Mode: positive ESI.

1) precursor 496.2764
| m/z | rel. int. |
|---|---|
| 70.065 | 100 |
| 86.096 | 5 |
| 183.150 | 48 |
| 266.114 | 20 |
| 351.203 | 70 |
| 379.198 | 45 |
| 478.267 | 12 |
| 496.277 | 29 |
C23H38N5O7+; most likely C23H37N5O7 as [M+H]+. No structure assigned. (p = 0.93). tR 347 s.
Assigned peaks: 70.065 = C4H8N+ | 86.096 = C5H12N+ | 183.150 = C10H19N2O+ | 266.114 = C12H16N3O4+ | 351.203 = C17H27N4O4+ | 379.198 = C18H27N4O5+ | 478.267 = C23H36N5O6+ (H2O lost) | 496.277 = precursor
Possible structures for C23H37N5O7 [M+H]+ (probability): CCC(C)C(NC(=O)C1CCCN1C(=O)CNC(=O)C1CCC(=O)N1)C(=O)NC(C(=O)O)C(C)C (in silico), p=8% | CC(C)CC(NC(=O)C1CCCN1C(=O)CNC(=O)C1CCC(=O)N1)C(=O)NC(C(=O)O)C(C)C (in silico), p=6% | not listed, p=86%

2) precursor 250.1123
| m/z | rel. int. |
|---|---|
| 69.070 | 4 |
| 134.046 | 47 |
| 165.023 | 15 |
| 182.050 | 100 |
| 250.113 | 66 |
C11H16N5S+; most likely C11H15N5S as [M+H]+. No structure assigned. Likely class: Imidazopyrimidines. (p = 0.97). tR 497 s.
Assigned peaks: 69.070 = C5H9+ | 134.046 = C5H4N5+ | 165.023 = C6H5N4S+ (C5H11N lost) | 182.050 = C6H8N5S+ (C5H8 lost) | 250.113 = precursor
Possible structures for C11H15N5S [M+H]+ (probability): N-(3-methylbut-2-enyl)-2-methylsulfanyl-7H-purin-6-amine, CSc1nc(NCC=C(C)C)c2[nH]cnc2n1, p=34% | not listed, p=66%

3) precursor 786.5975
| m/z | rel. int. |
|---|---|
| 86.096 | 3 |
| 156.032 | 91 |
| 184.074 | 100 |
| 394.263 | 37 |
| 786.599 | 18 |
The ion is C44H85NO8P+. (p = 0.92). tR 724 s.
Assigned peaks: 184.074 = C5H15NO4P+ | 394.263 = C23H39O3P+• | 786.599 = precursor

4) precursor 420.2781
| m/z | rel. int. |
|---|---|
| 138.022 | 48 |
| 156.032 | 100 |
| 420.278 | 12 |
C21H42NO5S+; most likely C21H41NO5S as [M+H]+. No structure assigned. (p = 0.98). tR 747 s.
Assigned peaks: 138.022 = C3H8NO3S+ | 156.032 = C3H10NO4S+ | 420.278 = precursor
Possible structures for C21H41NO5S [M+H]+ (probability): CCCCCCCCC=CCCCCCCCC(=O)NCC(O)CS(=O)(=O)O (in silico), p=14% | not listed, p=86%

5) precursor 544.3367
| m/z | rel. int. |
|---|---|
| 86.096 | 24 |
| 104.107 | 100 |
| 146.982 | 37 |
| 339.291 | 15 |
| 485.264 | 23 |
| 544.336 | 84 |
C26H52NO7P, seen as [M+Na]+: LPC 18:1. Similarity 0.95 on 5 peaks. tR 785 s.
Assigned peaks: 86.096 = C5H12N+ | 104.107 = C5H14NO+ | 146.982 = C2H5NaO4P+ | 339.291 = C21H39O3+ | 485.264 = C23H43NaO7P+ (C3H9N lost) | 544.336 = precursor

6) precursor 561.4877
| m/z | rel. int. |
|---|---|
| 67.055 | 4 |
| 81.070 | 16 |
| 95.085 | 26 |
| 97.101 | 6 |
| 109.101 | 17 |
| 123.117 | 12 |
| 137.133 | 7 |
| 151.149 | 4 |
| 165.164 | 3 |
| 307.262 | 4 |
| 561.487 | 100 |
The ion is C36H65O4+. (p = 1.00). tR 797 s.
Assigned peaks: 67.055 = C5H7+ | 81.070 = C6H9+ | 95.085 = C7H11+ | 97.101 = C7H13+ | 109.101 = C8H13+ | 123.117 = C9H15+ | 137.133 = C10H17+ | 151.149 = C11H19+ | 165.164 = C12H21+ | 307.262 = C20H35O2+ | 561.487 = precursor

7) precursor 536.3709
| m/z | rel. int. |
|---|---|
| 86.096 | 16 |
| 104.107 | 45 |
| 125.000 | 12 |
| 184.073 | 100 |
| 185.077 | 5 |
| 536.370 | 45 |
LPC 19:1, C27H54NO7P, [M+H]+; lysophosphatidylcholine by its class-specific fragments. The chain is known only by its carbons and double bonds. tR 818 s.
Assigned peaks: 86.096 = C5H12N+ | 104.107 = C5H14NO+ | 125.000 = C2H6O4P+ | 184.073 = C5H15NO4P+ | 536.370 = precursor

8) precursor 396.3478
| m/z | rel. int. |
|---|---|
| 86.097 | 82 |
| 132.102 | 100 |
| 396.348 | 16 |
[M+H]+ of FA 18:1 amide of leucine, C24H45NO3. (p = 0.99). tR 1018 s.
Assigned peaks: 86.097 = C5H12N+ | 132.102 = C6H14NO2+ | 396.348 = precursor

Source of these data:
Organism or sample type: Escherichia
MS platform: impact II
Preparation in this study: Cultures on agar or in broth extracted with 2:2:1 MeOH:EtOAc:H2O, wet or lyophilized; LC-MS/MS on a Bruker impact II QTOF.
Sample: strain: Cnat-2-31; medium: agar; extract: Lyophilized
Study: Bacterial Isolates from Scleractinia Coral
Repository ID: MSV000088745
